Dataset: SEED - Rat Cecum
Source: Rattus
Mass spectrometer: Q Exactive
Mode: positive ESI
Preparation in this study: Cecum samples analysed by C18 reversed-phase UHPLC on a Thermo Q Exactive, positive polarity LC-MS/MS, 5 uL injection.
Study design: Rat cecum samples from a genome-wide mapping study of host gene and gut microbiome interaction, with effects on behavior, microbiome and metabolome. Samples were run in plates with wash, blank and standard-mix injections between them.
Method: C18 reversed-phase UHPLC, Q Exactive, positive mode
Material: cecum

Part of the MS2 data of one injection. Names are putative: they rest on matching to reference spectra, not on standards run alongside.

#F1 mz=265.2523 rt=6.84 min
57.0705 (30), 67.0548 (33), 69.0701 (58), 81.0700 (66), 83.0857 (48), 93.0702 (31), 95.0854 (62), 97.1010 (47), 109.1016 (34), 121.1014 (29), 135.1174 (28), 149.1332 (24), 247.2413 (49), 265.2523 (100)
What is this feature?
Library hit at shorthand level: FA 18:1 | C18H34O2 | [M+H-H2O]+. Double-bond position and branching are not determined. Belongs to fatty acid.
Peaks:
  57.0705 C4H9+
  67.0548 C5H7+
  69.0701 C5H9+
  81.0700 C6H9+
  83.0857 C6H11+
  93.0702 C7H9+
  95.0854 C7H11+
  97.1010 C7H13+
  109.1016 C8H13+
  121.1014 C9H13+
  135.1174 C10H15+
  149.1332 C11H17+
  247.2413 C18H31+ (H2O lost)
  265.2523 C18H33O+ precursor

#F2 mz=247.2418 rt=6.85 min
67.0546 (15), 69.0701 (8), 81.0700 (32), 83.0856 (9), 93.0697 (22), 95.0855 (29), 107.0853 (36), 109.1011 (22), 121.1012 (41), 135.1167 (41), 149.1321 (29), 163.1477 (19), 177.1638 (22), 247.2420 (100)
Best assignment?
Composition C18H31+; not identified further. (p = 1.00).
Peaks:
  67.0546 C5H7+
  69.0701 C5H9+
  81.0700 C6H9+
  83.0856 C6H11+
  93.0697 C7H9+
  95.0855 C7H11+
  107.0853 C8H11+
  109.1011 C8H13+
  121.1012 C9H13+
  135.1167 C10H15+
  149.1321 C11H17+ (C7H14 lost)
  163.1477 C12H19+ (C6H12 lost)
  177.1638 C13H21+ (C5H10 lost)
  247.2420 C18H31+ precursor

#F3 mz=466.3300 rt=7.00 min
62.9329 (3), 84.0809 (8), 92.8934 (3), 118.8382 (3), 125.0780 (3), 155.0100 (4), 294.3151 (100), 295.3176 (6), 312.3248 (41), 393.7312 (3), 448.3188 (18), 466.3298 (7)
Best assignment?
C23H49NO6P+; most likely C23H48NO6P as [M+H]+. No structure assigned. Likely class: Glycerophospholipids. (p = 0.96).
Peaks:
  84.0809 C5H10N+
  155.0100 C3H8O5P+
  294.3151 C20H40N+
  312.3248 C20H42NO+
  448.3188 C23H47NO5P+ (H2O lost)
  466.3298 C23H49NO6P+ precursor

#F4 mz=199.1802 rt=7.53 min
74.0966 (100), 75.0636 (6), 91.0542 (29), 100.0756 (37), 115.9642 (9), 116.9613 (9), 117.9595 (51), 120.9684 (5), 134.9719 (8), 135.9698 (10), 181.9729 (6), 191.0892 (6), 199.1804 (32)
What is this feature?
C11H23N2O+; most likely C11H22N2O as [M+H]+. No structure assigned. Likely class: Organic carbonic acids and derivatives. (p = 0.93).
Peaks:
  74.0966 C4H12N+
  91.0542 C7H7+
  100.0756 C5H10NO+ (C6H13N lost)
  199.1804 C11H23N2O+ precursor
Possible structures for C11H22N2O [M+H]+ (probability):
  0.38 3-cyclohexyl-1,1-diethylurea, CCN(CC)C(=O)NC1CCCCC1
  0.62 other

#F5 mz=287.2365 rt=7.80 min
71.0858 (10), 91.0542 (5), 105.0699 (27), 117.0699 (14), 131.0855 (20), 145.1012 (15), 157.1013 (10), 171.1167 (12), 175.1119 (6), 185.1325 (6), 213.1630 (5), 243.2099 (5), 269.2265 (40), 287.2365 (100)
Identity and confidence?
Composition C20H31O+; not identified further. (p = 1.00).
Peaks:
  71.0858 C5H11+
  91.0542 C7H7+
  105.0699 C8H9+
  117.0699 C9H9+
  131.0855 C10H11+
  145.1012 C11H13+
  157.1013 C12H13+
  171.1167 C13H15+
  175.1119 C12H15O+
  185.1325 C14H17+
  213.1630 C16H21+ (C4H10O lost)
  243.2099 C18H27+ (C2H4O lost)
  269.2265 C20H29+ (H2O lost)
  287.2365 C20H31O+ precursor

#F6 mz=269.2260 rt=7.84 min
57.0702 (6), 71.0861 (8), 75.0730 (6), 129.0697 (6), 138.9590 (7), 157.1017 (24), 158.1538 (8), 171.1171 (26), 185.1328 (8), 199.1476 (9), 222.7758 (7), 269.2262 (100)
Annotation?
Composition C20H29+; not identified further. (p = 1.00).
Peaks:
  57.0702 C4H9+
  71.0861 C5H11+
  129.0697 C10H9+
  157.1017 C12H13+
  171.1171 C13H15+ (C7H14 lost)
  185.1328 C14H17+ (C6H12 lost)
  199.1476 C15H19+ (C5H10 lost)
  269.2262 C20H29+ precursor

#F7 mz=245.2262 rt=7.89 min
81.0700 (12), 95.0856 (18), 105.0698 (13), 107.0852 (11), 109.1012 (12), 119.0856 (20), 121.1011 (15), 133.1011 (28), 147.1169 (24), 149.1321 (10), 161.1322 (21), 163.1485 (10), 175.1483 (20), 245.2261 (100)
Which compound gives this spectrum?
Composition C18H29+; not identified further. (p = 1.00).
Peaks:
  81.0700 C6H9+
  95.0856 C7H11+
  105.0698 C8H9+
  107.0852 C8H11+
  109.1012 C8H13+
  119.0856 C9H11+
  121.1011 C9H13+
  133.1011 C10H13+
  147.1169 C11H15+ (C7H14 lost)
  149.1321 C11H17+ (C7H12 lost)
  161.1322 C12H17+ (C6H12 lost)
  163.1485 C12H19+ (C6H10 lost)
  175.1483 C13H19+ (C5H10 lost)
  245.2261 C18H29+ precursor

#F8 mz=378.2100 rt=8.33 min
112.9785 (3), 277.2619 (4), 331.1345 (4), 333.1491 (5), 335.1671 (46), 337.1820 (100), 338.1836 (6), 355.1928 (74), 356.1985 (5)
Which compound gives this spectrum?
Unassigned.

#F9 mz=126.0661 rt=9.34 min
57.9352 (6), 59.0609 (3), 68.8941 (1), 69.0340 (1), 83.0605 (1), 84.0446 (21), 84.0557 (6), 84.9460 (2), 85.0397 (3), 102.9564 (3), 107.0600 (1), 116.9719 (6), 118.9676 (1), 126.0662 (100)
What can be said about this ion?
C5H8N3O+; most likely C5H7N3O as [M+H]+. No structure assigned. (p = 0.99).
Peaks:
  59.0609 C2H7N2+ (C3HNO lost)
  83.0605 C4H7N2+ (HNCO lost)
  84.0446 C4H6NO+ (CH2N2 lost)
  84.0557 C3H6N3+ (C2H2O lost)
  85.0397 C3H5N2O+ (C2H3N lost)
  126.0662 C5H8N3O+ precursor
Possible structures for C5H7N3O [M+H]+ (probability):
  0.48 2-amino-4-hydroxy-6-methylpyrimidine, Cc1cc(O)nc(N)n1
  0.52 other

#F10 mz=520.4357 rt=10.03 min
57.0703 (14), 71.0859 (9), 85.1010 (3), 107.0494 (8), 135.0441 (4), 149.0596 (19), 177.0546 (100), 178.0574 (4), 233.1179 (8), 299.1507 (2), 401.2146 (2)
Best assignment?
C32H58NO4+; most likely C32H54O4 as [M+NH4]+. No structure assigned. (p = 0.98).
Peaks:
  57.0703 C4H9+
  71.0859 C5H11+
  107.0494 C7H7O+
  135.0441 C8H7O2+
  149.0596 C9H9O2+
  177.0546 C10H9O3+
  233.1179 C14H17O3+

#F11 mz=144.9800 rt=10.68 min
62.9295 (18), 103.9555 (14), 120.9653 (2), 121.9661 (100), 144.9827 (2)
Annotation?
Unassigned.

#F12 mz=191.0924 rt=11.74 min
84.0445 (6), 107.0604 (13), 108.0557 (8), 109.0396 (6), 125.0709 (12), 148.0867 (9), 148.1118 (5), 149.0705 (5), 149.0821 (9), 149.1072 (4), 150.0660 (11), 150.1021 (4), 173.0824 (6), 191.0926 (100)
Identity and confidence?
Composition C9H11N4O+; not identified further. (p = 1.00).
Peaks:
  84.0445 C4H6NO+
  107.0604 C6H7N2+ (C3H4N2O lost)
  108.0557 C5H6N3+ (C4H5NO lost)
  109.0396 C5H5N2O+ (C4H6N2 lost)
  125.0709 C6H9N2O+ (C3H2N2 lost)
  148.0867 C8H10N3+ (HNCO lost)
  149.0705 C8H9N2O+ (CH2N2 lost)
  149.0821 C7H9N4+ (C2H2O lost)
  150.0660 C7H8N3O+ (C2H3N lost)
  173.0824 C9H9N4+ (H2O lost)
  191.0926 C9H11N4O+ precursor

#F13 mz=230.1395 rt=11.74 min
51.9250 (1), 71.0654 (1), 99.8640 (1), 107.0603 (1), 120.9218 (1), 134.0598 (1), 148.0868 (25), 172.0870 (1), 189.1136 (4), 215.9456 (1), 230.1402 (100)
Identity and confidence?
C12H16N5+; most likely C12H15N5 as [M+H]+. No structure assigned. (p = 0.92).
Peaks:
  107.0603 C6H7N2+
  148.0868 C8H10N3+ (C4H6N2 lost)
  172.0870 C10H10N3+ (C2H6N2 lost)
  189.1136 C10H13N4+ (C2H3N lost)
  230.1402 C12H16N5+ precursor
Possible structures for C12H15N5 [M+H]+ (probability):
  0.32 Cc1cc(Nc2cc(C)nc(C)n2)nc(C)n1
  0.68 other

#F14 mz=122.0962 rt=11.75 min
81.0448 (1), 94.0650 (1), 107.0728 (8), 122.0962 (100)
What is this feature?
C8H12N+; most likely C8H11N as [M+H]+. No structure assigned. (p = 0.98).
Peaks:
  94.0650 C6H8N+ (C2H4 lost)
  107.0728 C7H9N+•
  122.0962 C8H12N+ precursor
Possible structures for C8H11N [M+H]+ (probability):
  0.44 N,N-Dimethylaniline, CN(C)c1ccccc1
  0.08 2,4,6-Trimethylpyridine, Cc1cc(C)nc(C)c1
  0.07 2-Ethyl-5-methylpyridine, CCc1ccc(C)cn1
  0.41 other

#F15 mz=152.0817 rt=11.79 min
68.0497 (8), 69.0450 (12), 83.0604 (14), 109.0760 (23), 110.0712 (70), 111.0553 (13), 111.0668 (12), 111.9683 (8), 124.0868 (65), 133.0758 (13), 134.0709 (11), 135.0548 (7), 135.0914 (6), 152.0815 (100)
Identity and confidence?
Composition C7H10N3O+; not identified further. (p = 1.00).
Peaks:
  68.0497 C4H6N+ (C3H4N2O lost)
  69.0450 C3H5N2+ (C4H5NO lost)
  83.0604 C4H7N2+ (C3H3NO lost)
  109.0760 C6H9N2+ (HNCO lost)
  110.0712 C5H8N3+ (C2H2O lost)
  111.0553 C5H7N2O+ (C2H3N lost)
  124.0868 C6H10N3+ (CO lost)
  134.0709 C7H8N3+ (H2O lost)
  135.0548 C7H7N2O+ (NH3 lost)
  152.0815 C7H10N3O+ precursor

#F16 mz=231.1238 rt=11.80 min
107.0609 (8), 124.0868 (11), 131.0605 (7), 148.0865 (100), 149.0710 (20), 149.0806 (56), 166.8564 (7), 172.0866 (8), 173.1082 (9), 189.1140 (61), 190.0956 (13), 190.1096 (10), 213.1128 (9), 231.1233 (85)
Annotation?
Composition C12H15N4O+; not identified further. (p = 0.99).
Peaks:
  107.0609 C6H7N2+
  124.0868 C6H10N3+
  131.0605 C8H7N2+
  148.0865 C8H10N3+ (C4H5NO lost)
  149.0710 C8H9N2O+ (C4H6N2 lost)
  172.0866 C10H10N3+ (C2H5NO lost)
  173.1082 C11H13N2+ (CH2N2O lost)
  189.1140 C10H13N4+ (C2H2O lost)
  213.1128 C12H13N4+ (H2O lost)
  231.1233 C12H15N4O+ precursor

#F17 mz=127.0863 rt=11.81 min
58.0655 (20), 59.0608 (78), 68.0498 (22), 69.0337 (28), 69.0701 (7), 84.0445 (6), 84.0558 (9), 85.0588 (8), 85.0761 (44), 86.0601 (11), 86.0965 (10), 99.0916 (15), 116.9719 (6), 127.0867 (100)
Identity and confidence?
C6H11N2O+; most likely C6H10N2O as [M+H]+. No structure assigned. (p = 0.90).
Peaks:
  58.0655 C3H8N+ (C3H3NO lost)
  59.0608 C2H7N2+ (C4H4O lost)
  68.0498 C4H6N+ (C2H5NO lost)
  69.0337 C4H5O+ (C2H6N2 lost)
  69.0701 C5H9+ (CH2N2O lost)
  84.0445 C4H6NO+ (C2H5N lost)
  85.0761 C4H9N2+ (C2H2O lost)
  86.0601 C4H8NO+ (C2H3N lost)
  99.0916 C5H11N2+ (CO lost)
  127.0867 C6H11N2O+ precursor
Possible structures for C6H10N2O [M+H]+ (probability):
  0.45 2,4-dimethyl-4,5-dihydro-1H-pyrimidin-6-one, CC1=NC(C)CC(=O)N1
  0.06 2-methyl-1,4,5,6-tetrahydro-1,3-diazepin-7-one, CC1=NCCCC(=O)N1
  0.49 other

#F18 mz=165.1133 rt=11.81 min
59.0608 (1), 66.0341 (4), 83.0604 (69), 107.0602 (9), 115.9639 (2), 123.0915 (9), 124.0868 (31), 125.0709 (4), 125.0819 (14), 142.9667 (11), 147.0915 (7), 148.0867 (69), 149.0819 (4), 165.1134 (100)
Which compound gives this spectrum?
Composition C8H13N4+; not identified further. (p = 1.00).
Peaks:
  66.0341 C4H4N+ (C4H9N3 lost)
  83.0604 C4H7N2+ (C4H6N2 lost)
  107.0602 C6H7N2+ (C2H6N2 lost)
  123.0915 C7H11N2+ (CH2N2 lost)
  124.0868 C6H10N3+ (C2H3N lost)
  125.0819 C5H9N4+ (C3H4 lost)
  148.0867 C8H10N3+ (NH3 lost)
  149.0819 C7H9N4+ (CH4 lost)
  165.1134 C8H13N4+ precursor

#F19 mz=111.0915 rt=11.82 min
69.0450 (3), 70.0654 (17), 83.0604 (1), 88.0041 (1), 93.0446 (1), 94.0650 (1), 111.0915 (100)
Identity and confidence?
Composition C6H11N2+; not identified further. (p = 1.00).
Peaks:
  69.0450 C3H5N2+ (C3H6 lost)
  70.0654 C4H8N+ (C2H3N lost)
  83.0604 C4H7N2+ (C2H4 lost)
  111.0915 C6H11N2+ precursor

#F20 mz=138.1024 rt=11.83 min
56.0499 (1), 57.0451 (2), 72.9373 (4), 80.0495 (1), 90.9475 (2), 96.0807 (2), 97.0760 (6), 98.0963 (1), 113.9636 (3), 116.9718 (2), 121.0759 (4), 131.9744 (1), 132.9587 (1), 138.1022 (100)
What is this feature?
Composition C7H12N3+; not identified further. (p = 0.99).
Peaks:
  56.0499 C3H6N+ (C4H6N2 lost)
  57.0451 C2H5N2+ (C5H7N lost)
  80.0495 C5H6N+ (C2H6N2 lost)
  96.0807 C6H10N+ (CH2N2 lost)
  97.0760 C5H9N2+ (C2H3N lost)
  98.0963 C6H12N+ (CN2 lost)
  121.0759 C7H9N2+ (NH3 lost)
  138.1022 C7H12N3+ precursor

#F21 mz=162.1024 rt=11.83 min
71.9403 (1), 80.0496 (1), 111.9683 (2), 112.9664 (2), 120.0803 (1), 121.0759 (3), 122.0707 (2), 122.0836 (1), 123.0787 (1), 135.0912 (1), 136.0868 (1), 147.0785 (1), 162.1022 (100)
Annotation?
Composition C9H12N3+; not identified further. (p = 0.96).
Peaks:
  80.0496 C5H6N+ (C4H6N2 lost)
  120.0803 C8H10N+ (CH2N2 lost)
  121.0759 C7H9N2+ (C2H3N lost)
  122.0707 C6H8N3+ (C3H4 lost)
  122.0836 C7H10N2+•
  135.0912 C8H11N2+ (HCN lost)
  136.0868 C7H10N3+ (C2H2 lost)
  147.0785 C8H9N3+•
  162.1022 C9H12N3+ precursor

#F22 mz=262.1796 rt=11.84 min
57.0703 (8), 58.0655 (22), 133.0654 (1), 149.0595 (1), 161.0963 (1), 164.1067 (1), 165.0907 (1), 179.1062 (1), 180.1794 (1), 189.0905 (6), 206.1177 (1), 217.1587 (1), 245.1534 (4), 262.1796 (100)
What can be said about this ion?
Composition C16H24NO2+; not identified further. (p = 1.00).
Peaks:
  57.0703 C4H9+
  58.0655 C3H8N+
  149.0595 C9H9O2+
  161.0963 C11H13O+
  164.1067 C10H14NO+ (C6H10O lost)
  165.0907 C10H13O2+ (C6H11N lost)
  179.1062 C11H15O2+ (C5H9N lost)
  189.0905 C12H13O2+ (C4H11N lost)
  206.1177 C12H16NO2+ (C4H8 lost)
  217.1587 C15H21O+ (CH3NO lost)
  245.1534 C16H21O2+ (NH3 lost)
  262.1796 C16H24NO2+ precursor

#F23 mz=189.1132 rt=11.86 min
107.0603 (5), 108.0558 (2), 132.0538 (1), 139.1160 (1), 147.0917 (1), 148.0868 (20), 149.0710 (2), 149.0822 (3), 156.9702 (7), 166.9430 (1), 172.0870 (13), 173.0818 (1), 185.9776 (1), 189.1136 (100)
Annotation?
Composition C10H13N4+; not identified further. (p = 1.00).
Peaks:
  107.0603 C6H7N2+ (C4H6N2 lost)
  108.0558 C5H6N3+ (C5H7N lost)
  147.0917 C9H11N2+ (CH2N2 lost)
  148.0868 C8H10N3+ (C2H3N lost)
  149.0822 C7H9N4+ (C3H4 lost)
  172.0870 C10H10N3+ (NH3 lost)
  173.0818 C9H9N4+ (CH4 lost)
  189.1136 C10H13N4+ precursor
